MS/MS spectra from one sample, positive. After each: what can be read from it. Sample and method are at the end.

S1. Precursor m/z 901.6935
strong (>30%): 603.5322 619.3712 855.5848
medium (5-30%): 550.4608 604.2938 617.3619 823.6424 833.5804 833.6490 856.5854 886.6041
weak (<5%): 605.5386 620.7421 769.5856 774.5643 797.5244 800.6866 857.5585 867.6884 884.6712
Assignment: Unassigned.

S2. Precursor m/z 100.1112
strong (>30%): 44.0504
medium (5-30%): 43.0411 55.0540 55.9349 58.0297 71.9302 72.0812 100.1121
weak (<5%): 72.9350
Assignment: Main product ions: 72.0812 C4H10N+, 55.0540 C4H7+, 44.0504 C2H6N+. Ion C6H14N+, likely [M+H]+ of C6H13N; structure open.
Possible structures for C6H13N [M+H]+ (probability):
CC1CCCCN1 (23%)
4-Methylpiperidine, CC1CCNCC1 (6%)
Hexamethyleneimine, C1CCCNCC1 (5%)
Cyclohexylamine, NC1CCCCC1 (5%)
something else (61%)

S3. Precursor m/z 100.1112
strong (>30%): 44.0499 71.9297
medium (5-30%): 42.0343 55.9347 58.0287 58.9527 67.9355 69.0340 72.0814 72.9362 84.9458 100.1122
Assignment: Main product ions: 72.0814 C4H10N+, 44.0499 C2H6N+, 42.0343 C2H4N+. Ion C6H14N+, likely [M+H]+ of C6H13N; structure open.
Possible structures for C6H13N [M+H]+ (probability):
CC1CCCCN1 (23%)
4-Methylpiperidine, CC1CCNCC1 (6%)
Hexamethyleneimine, C1CCCNCC1 (5%)
Cyclohexylamine, NC1CCCCC1 (5%)
something else (61%)

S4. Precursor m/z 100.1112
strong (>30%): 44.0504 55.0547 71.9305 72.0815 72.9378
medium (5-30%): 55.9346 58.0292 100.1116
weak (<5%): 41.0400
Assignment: Assigned ions: 72.0815 C4H10N+, 55.0547 C4H7+, 44.0504 C2H6N+. Ion C6H14N+, likely [M+H]+ of C6H13N; structure open.
Possible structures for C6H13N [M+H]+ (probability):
CC1CCCCN1 (23%)
4-Methylpiperidine, CC1CCNCC1 (6%)
Hexamethyleneimine, C1CCCNCC1 (5%)
Cyclohexylamine, NC1CCCCC1 (5%)
something else (61%)

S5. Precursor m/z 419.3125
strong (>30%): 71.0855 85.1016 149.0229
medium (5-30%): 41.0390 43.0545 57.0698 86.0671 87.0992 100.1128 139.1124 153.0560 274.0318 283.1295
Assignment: Main product ions: 149.0229 C8H5O3+, 85.1016 C6H13+, 71.0855 C5H11+, 57.0698 C4H9+, 43.0545 C3H7+. Level 2: Bis(3,5,5-trimethylhexyl) phthalate | C26H42O4 | [M+H]+ | CC(CCOC(=O)c1ccccc1C(=O)OCCC(C)CC(C)(C)C)CC(C)(C)C The spectrum does not separate it from Maxacalcitol (C=C1C(=CC=C2CCCC3(C)C2CCC3C(C)OCCC(C)(C)O)CC(O)CC1O).

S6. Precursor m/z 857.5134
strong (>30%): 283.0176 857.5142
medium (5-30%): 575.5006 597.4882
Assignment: Ion C43H79NaO13P+, likely [M+Na]+ of C43H79O13P; structure open.

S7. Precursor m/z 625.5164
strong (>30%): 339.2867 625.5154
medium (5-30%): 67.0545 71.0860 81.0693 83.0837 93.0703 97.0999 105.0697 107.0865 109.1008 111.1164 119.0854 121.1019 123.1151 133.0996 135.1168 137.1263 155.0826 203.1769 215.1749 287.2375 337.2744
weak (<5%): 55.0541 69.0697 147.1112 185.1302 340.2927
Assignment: Main product ions: 119.0854 C9H11+, 109.1008 C8H13+, 105.0697 C8H9+, 93.0703 C7H9+, 81.0693 C6H9+, 67.0545 C5H7+. Level 4: C39H70NaO4+.

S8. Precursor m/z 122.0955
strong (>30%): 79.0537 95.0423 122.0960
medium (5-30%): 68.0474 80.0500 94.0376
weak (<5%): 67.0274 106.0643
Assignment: Peaks explained: 80.0500 C5H6N+, 79.0537 C6H7+. Ion C8H12N+, likely [M+H]+ of C8H11N; structure open. Likely class: Pyridines and derivatives.
Possible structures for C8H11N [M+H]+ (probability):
2,4,6-Trimethylpyridine, Cc1cc(C)nc(C)c1 (52%)
2,3,6-trimethylpyridine, Cc1ccc(C)c(C)n1 (5%)
2,5-Xylidine, Cc1ccc(C)c(N)c1 (3%)
2,3-Xylidine, Cc1cccc(N)c1C (3%)
something else (37%)

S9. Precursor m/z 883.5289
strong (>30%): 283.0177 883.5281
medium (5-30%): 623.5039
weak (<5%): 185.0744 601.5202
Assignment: Ion C45H81NaO13P+, likely [M+Na]+ of C45H81O13P; structure open.

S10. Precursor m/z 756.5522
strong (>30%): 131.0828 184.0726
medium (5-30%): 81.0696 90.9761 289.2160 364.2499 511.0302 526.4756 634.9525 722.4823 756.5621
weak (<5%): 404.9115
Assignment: Fragments: 289.2160 C19H29O2+, 184.0726 C5H15NO4P+, 81.0696 C6H9+. phosphatidylcholine; PC 34:3; C42H78NO8P; [M+H]+.

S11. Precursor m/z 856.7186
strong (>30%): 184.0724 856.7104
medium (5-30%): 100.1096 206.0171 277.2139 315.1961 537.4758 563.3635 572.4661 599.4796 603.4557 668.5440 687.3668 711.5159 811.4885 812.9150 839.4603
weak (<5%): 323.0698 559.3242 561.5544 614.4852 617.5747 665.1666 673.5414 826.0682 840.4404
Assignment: Lipid: PC O-42:2 (C50H98NO7P, [M+H]+).

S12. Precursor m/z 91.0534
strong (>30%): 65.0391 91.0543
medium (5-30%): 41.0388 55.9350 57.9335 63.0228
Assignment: Assigned ions: 65.0391 C5H5+, 63.0228 C5H3+, 41.0388 C3H5+. The ion is C7H7+.

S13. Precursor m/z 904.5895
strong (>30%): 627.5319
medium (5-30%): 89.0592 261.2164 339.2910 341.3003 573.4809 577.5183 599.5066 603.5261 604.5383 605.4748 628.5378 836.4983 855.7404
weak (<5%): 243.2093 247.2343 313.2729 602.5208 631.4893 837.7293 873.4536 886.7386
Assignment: Main product ions: 627.5319 C41H71O4+, 599.5066 C39H67O4+, 577.5183 C37H69O4+. [M+NH4]+ of PI 38:4, C47H83O13P (rule-based lipid annotation).

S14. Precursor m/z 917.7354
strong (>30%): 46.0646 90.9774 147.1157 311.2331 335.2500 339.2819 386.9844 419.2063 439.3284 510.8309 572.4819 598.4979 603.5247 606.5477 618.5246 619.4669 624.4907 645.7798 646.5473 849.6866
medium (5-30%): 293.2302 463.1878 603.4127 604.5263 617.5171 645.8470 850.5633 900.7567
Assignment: Not annotated.

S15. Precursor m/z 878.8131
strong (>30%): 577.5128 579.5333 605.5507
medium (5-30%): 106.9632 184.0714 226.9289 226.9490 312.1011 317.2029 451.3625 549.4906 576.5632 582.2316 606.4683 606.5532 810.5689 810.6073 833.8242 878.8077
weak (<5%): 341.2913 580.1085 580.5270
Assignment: Peaks explained: 605.5507 C39H73O4+, 579.5333 C37H71O4+, 549.4906 C35H65O4+. triacylglycerol; TG 52:1; C55H104O6; [M+NH4]+.

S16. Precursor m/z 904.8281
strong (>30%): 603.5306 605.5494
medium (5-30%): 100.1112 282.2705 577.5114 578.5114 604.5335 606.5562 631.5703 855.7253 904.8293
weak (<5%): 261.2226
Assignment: Fragments: 605.5494 C39H73O4+, 603.5306 C39H71O4+, 578.5114 C36H68NO4+, 261.2226 C18H29O+. The ion is C57H110NO6+. Likely class: Glycerolipids.

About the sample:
Species: Homo sapiens
MS platform: 6545 Q-TOF LC/MS
Title: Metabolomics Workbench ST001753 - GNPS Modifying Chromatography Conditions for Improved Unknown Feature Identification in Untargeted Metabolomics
Keywords: GNPS
